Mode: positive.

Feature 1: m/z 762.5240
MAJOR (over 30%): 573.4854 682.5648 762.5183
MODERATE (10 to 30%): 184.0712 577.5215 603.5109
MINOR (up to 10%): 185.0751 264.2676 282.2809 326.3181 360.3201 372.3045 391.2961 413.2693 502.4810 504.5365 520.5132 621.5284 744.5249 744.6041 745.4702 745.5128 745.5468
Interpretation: Level 4: C40H77NO10P+. RT 5.0 min.
Annotated peaks: 264.2676: C18H34N+; 413.2693: C26H37O4+; 573.4854: C37H65O4+; 577.5215: C37H69O4+; 603.5109: C35H72O5P+; 682.5648: C40H76NO7+ loss of HPO3; 762.5183: C40H77NO10P+ precursor

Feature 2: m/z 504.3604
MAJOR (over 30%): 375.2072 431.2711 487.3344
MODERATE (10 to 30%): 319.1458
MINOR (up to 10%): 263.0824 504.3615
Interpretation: The ion is C30H51NO3P+. This ion alone may not settle the call. RT 4.9 min.
Annotated peaks: 263.0824: C14H16O3P+; 319.1458: C18H24O3P+; 375.2072: C22H32O3P+; 431.2711: C26H40O3P+ loss of C4H11N; 487.3344: C30H48O3P+ loss of NH3; 504.3615: C30H51NO3P+ precursor

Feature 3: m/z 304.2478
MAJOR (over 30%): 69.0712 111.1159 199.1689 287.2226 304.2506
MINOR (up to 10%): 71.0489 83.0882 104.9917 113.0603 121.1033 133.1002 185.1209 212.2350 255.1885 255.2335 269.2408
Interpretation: The ion is C16H34NO4+. RT 1.6 min.
Annotated peaks: 111.1159: C8H15+; 113.0603: C6H9O2+; 199.1689: C12H23O2+; 287.2226: C16H31O4+ loss of NH3; 304.2506: C16H34NO4+ precursor

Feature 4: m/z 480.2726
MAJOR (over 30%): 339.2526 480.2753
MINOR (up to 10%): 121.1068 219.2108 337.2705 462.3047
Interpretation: The ion is C22H43NO8P+. RT 1.4 min.
Annotated peaks: 339.2526: C20H35O4+; 480.2753: C22H43NO8P+ precursor

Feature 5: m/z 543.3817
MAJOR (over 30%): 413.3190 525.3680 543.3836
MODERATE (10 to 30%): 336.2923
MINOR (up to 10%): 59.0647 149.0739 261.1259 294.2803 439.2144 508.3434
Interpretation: Ion C29H55N2O5S+, likely [M+H]+ of C29H54N2O5S; structure open. RT 3.3 min.
Annotated peaks: 149.0739: C5H13N2OS+; 294.2803: C19H36NO+; 525.3680: C29H53N2O4S+ loss of H2O; 543.3836: C29H55N2O5S+ precursor
Chance of each structure for C29H54N2O5S [M+H]+: 0.17 CCCCCCCCC=CCCCCCCCC(=O)SCCNC(=O)CCNC(=O)C(O)C(C)(C)CO (in silico); 0.83 not listed

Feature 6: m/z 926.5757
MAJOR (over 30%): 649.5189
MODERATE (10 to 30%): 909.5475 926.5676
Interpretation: Ion C49H85NO13P+, likely [M+NH4]+ of C49H81O13P; structure open. Class: Glycerophospholipids. RT 5.3 min.
Annotated peaks: 909.5475: C49H82O13P+ loss of NH3; 926.5676: C49H85NO13P+ precursor

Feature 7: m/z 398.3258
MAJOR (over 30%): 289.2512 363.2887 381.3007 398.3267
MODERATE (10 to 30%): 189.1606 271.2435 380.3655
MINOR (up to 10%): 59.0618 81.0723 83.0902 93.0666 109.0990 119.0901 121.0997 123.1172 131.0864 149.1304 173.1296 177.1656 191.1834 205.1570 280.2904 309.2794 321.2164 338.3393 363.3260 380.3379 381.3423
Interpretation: The ion is C23H44NO4+. Class: Glycerolipids. RT 2.6 min.
Annotated peaks: 121.0997: C9H13+; 123.1172: C9H15+; 131.0864: C10H11+; 205.1570: C14H21O+; 271.2435: C20H31+; 289.2512: C20H33O+; 309.2794: C20H37O2+ loss of C3H7NO2; 363.2887: C23H39O3+ loss of H2O + NH3; 381.3007: C23H41O4+ loss of NH3; 398.3267: C23H44NO4+ precursor

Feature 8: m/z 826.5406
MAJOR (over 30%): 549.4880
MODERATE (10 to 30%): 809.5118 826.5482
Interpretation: Lipid: PI 32:1 (C41H77O13P, [M+NH4]+). RT 5.1 min.
Annotated peaks: 549.4880: C35H65O4+; 809.5118: C41H78O13P+ loss of NH3; 826.5482: C41H81NO13P+ precursor

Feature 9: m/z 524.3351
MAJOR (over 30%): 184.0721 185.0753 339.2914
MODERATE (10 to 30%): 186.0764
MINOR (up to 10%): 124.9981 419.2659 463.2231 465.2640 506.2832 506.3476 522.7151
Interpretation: Ion C25H51NO8P+, likely [M+H]+ of C25H50NO8P; structure open. RT 1.6 min.
Annotated peaks: 184.0721: C5H15NO4P+

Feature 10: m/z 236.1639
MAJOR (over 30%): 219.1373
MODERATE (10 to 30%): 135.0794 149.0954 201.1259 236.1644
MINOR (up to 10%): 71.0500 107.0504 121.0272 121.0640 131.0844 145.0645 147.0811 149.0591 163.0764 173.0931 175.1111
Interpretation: The ion is C14H22NO2+. RT 0.7 min.
Annotated peaks: 121.0640: C8H9O+; 135.0794: C9H11O+; 147.0811: C10H11O+ loss of C4H11NO; 149.0591: C9H9O2+ loss of C5H13N; 149.0954: C10H13O+ loss of C4H9NO; 175.1111: C12H15O+ loss of C2H7NO; 201.1259: C14H17O+ loss of H2O + NH3; 219.1373: C14H19O2+ loss of NH3; 236.1644: C14H22NO2+ precursor

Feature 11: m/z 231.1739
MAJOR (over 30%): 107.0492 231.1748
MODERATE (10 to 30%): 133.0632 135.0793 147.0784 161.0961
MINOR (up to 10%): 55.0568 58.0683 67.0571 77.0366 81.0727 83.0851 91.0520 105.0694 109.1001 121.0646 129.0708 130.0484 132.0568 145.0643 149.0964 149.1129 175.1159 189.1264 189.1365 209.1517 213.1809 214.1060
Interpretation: The ion is C16H23O+. RT 1.1 min.
Annotated peaks: 83.0851: C6H11+; 105.0694: C8H9+; 107.0492: C7H7O+; 109.1001: C8H13+; 121.0646: C8H9O+; 129.0708: C10H9+; 133.0632: C9H9O+ loss of C7H14; 135.0793: C9H11O+ loss of C7H12; 145.0643: C10H9O+ loss of C6H14; 149.0964: C10H13O+ loss of C6H10; 161.0961: C11H13O+ loss of C5H10; 189.1264: C13H17O+ loss of C3H6; 231.1748: C16H23O+ precursor
Chance of each structure for C16H22O [M+H]+: 0.11 1-ethoxy-4-(4-ethylcyclohexen-1-yl)benzene, CCOc1ccc(C2=CCC(CC)CC2)cc1; 0.89 not listed

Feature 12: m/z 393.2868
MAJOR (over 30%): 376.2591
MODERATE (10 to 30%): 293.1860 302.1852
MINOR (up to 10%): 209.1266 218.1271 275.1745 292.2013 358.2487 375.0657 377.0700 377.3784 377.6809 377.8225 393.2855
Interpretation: The ion is C21H37N4O3+. RT 0.5 min.
Annotated peaks: 209.1266: C11H17N2O2+; 275.1745: C16H23N2O2+; 292.2013: C16H26N3O2+; 293.1860: C16H25N2O3+; 358.2487: C21H32N3O2+ loss of H2O + NH3; 376.2591: C21H34N3O3+ loss of NH3; 393.2855: C21H37N4O3+ precursor

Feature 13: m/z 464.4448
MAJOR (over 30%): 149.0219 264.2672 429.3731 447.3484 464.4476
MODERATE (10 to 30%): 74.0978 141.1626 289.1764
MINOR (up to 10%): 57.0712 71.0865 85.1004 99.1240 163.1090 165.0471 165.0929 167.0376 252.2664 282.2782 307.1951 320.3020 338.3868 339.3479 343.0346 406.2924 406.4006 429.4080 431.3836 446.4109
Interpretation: Formula only (level 4): ion C30H58NO2+; adduct uncertain. RT 5.5 min.
Annotated peaks: 71.0865: C5H11+; 85.1004: C6H13+; 141.1626: C10H21+; 264.2672: C18H34N+; 282.2782: C18H36NO+; 464.4476: C30H58NO2+ precursor

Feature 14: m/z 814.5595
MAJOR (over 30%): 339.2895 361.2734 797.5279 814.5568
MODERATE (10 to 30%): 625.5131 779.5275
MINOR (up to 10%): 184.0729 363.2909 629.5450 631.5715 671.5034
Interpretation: Ion C44H81NO10P+, likely [M+NH4]+ of C44H77O10P; structure open. RT 5.2 min.
Annotated peaks: 339.2895: C21H39O3+; 361.2734: C23H37O3+; 779.5275: C44H76O9P+ loss of H2O + NH3; 797.5279: C44H78O10P+ loss of NH3; 814.5568: C44H81NO10P+ precursor

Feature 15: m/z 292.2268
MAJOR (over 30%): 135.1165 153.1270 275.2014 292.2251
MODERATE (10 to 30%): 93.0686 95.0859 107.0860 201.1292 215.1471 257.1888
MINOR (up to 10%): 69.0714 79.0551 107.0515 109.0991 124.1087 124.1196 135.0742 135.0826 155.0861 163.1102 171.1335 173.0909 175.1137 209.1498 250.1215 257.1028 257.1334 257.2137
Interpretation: The ion is C18H30NO2+. RT 1.4 min.
Annotated peaks: 79.0551: C6H7+; 93.0686: C7H9+; 95.0859: C7H11+; 107.0860: C8H11+; 135.1165: C10H15+; 153.1270: C10H17O+; 155.0861: C12H11+; 257.1888: C18H25O+ loss of H2O + NH3; 275.2014: C18H27O2+ loss of NH3; 292.2251: C18H30NO2+ precursor

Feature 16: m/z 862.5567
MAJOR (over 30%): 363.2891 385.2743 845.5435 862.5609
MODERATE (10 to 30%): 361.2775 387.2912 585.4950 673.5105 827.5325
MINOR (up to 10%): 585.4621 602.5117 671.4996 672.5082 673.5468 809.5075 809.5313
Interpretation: The ion is C48H81NO10P+. RT 4.9 min.
Annotated peaks: 363.2891: C23H39O3+; 385.2743: C25H37O3+; 809.5075: C48H74O8P+ loss of 2 H2O + NH3; 862.5609: C48H81NO10P+ precursor

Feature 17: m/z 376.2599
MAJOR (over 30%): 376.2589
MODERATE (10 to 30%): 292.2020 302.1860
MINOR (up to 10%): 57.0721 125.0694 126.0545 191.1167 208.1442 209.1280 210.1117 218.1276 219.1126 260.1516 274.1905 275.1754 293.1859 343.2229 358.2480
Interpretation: The ion is C21H34N3O3+. RT 0.5 min.
Annotated peaks: 125.0694: C6H9N2O+; 126.0545: C6H8NO2+; 191.1167: C11H15N2O+; 208.1442: C11H18N3O+; 209.1280: C11H17N2O2+; 210.1117: C11H16NO3+; 218.1276: C12H16N3O+; 219.1126: C12H15N2O2+; 275.1754: C16H23N2O2+; 292.2020: C16H26N3O2+ loss of C5H8O; 293.1859: C16H25N2O3+ loss of C5H9N; 302.1860: C17H24N3O2+ loss of C4H10O; 358.2480: C21H32N3O2+ loss of H2O; 376.2589: C21H34N3O3+ precursor

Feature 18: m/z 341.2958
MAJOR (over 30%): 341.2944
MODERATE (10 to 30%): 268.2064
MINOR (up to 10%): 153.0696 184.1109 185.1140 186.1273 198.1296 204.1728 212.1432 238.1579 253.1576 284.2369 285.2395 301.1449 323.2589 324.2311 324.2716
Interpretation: Ion C23H37N2+, likely [M+H]+ of C23H36N2; structure open. RT 1.1 min.
Annotated peaks: 184.1109: C13H14N+; 204.1728: C14H22N+; 212.1432: C15H18N+; 268.2064: C19H26N+ loss of C4H11N; 284.2369: C20H30N+ loss of C3H7N; 341.2944: C23H37N2+ precursor
Chance of each structure for C23H36N2 [M+H]+: 0.06 CC1(C)CC=C(c2cc(C3CC(C)(C)NC(C)(C)C3)ccc2N)CC1; 0.04 CCCCN=C1C(Nc2c(C(C)C)cccc2C(C)C)=C(C)CC1C; 0.90 not listed

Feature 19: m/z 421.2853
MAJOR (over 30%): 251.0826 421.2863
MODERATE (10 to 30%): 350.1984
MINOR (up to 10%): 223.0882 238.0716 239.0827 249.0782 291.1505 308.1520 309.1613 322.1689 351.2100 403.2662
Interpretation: Ion C27H37N2O2+, likely [M+H]+ of C27H36N2O2; structure open. Class: Anthracenes. RT 4.9 min.
Annotated peaks: 251.0826: C15H11N2O2+; 309.1613: C19H21N2O2+; 421.2863: C27H37N2O2+ precursor
Chance of each structure for C27H36N2O2 [M+H]+: 0.14 CCCCCCCCNc1ccc(NCCCCC)c2c1C(=O)c1ccccc1C2=O (in silico); 0.06 1-(2-ethylhexylamino)-4-(pentylamino)anthracene-9,10-dione, CCCCCNc1ccc(NCC(CC)CCCC)c2c1C(=O)c1ccccc1C2=O; 0.04 CCCCC(CC)CNc1ccc(NCCC(C)C)c2c1C(=O)c1ccccc1C2=O; 0.76 not listed

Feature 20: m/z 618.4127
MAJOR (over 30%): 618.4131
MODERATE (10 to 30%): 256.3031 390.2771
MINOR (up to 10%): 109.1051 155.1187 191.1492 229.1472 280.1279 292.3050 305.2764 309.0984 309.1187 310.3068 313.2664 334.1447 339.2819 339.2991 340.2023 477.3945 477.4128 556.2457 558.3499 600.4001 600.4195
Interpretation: Lipid: PE 27:2 (C32H60NO8P, [M+H]+). RT 3.2 min.
Annotated peaks: 280.1279: C11H23NO5P+; 340.2023: C18H31NO3P+; 390.2771: C20H41NO4P+; 477.3945: C30H53O4+; 558.3499: C29H53NO7P+ loss of C3H8O; 600.4001: C32H59NO7P+ loss of H2O; 618.4131: C32H61NO8P+ precursor

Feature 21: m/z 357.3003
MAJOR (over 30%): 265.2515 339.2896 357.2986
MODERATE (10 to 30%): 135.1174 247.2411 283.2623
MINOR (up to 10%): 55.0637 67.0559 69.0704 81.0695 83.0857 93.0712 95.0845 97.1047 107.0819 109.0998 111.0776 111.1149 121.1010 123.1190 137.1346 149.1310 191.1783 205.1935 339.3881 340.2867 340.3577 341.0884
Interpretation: The ion is C21H41O4+. RT 2.8 min.
Annotated peaks: 69.0704: C5H9+; 81.0695: C6H9+; 83.0857: C6H11+; 95.0845: C7H11+; 121.1010: C9H13+; 135.1174: C10H15+; 149.1310: C11H17+; 247.2411: C18H31+; 265.2515: C18H33O+ loss of C3H8O3; 283.2623: C18H35O2+ loss of C3H6O2; 339.2896: C21H39O3+ loss of H2O; 357.2986: C21H41O4+ precursor

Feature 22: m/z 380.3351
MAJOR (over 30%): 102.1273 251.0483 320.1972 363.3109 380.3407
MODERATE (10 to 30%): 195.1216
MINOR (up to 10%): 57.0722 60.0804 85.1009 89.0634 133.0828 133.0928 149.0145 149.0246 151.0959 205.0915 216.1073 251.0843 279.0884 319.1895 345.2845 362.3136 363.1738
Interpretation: The ion is C20H46NO5+. RT 1.9 min.
Annotated peaks: 195.1216: C8H19O5+; 363.3109: C20H43O5+ loss of NH3; 380.3407: C20H46NO5+ precursor

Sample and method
Organism: Mus musculus
Run details: treatment: high-fat diet plus streptozotocin, diet reversed to control; time: 24 weeks of age; strain: C57BL/6; material: dorsal root ganglia
Dataset: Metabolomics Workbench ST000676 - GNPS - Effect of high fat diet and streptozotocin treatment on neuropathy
